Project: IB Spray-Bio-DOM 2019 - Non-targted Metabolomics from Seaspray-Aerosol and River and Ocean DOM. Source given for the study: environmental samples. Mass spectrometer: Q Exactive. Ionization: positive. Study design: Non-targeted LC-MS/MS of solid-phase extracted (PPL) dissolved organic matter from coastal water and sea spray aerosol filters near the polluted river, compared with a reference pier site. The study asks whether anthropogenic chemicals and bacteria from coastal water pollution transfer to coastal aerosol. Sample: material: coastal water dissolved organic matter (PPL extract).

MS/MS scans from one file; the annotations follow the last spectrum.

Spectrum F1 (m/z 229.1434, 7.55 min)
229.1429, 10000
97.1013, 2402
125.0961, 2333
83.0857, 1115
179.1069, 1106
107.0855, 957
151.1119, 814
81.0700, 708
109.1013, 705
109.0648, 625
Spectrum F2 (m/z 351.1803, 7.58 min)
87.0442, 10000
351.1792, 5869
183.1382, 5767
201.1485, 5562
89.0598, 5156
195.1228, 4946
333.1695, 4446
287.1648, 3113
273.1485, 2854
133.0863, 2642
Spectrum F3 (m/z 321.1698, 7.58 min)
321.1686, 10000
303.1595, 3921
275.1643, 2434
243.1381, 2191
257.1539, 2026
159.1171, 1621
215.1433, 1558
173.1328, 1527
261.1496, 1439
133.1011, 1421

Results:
F1 (229.1434): The ion is C12H21O4+. (p = 1.00).
Peak assignments: 229.1429 = precursor; 179.1069 = C11H15O2+ (CH6O2 lost); 151.1119 = C10H15O+ (C2H6O3 lost); 125.0961 = C8H13O+; 109.1013 = C8H13+; 109.0648 = C7H9O+; 107.0855 = C8H11+; 97.1013 = C7H13+; 83.0857 = C6H11+; 81.0700 = C6H9+
F2 (351.1803): Likely formula C19H26O6 ([M+H]+, ion C19H27O6+).
Peak assignments: 351.1792 = precursor; 333.1695 = C19H25O5+ (H2O lost); 287.1648 = C18H23O3+ (CH2O2 + H2O lost); 273.1485 = C17H21O3+ (C2H6O3 lost); 201.1485 = C11H21O3+; 195.1228 = C8H19O5+; 183.1382 = C11H19O2+; 133.0863 = C6H13O3+; 89.0598 = C4H9O2+; 87.0442 = C4H7O2+
F3 (321.1698): Likely formula C18H24O5 ([M+H]+, ion C18H25O5+).
Peak assignments: 321.1686 = precursor; 303.1595 = C18H23O4+ (H2O lost); 275.1643 = C17H23O3+ (CH2O2 lost); 261.1496 = C16H21O3+ (C2H4O2 lost); 257.1539 = C17H21O2+ (CH2O2 + H2O lost); 243.1381 = C16H19O2+ (C2H6O3 lost); 215.1433 = C15H19O+; 173.1328 = C13H17+; 159.1171 = C12H15+; 133.1011 = C10H13+
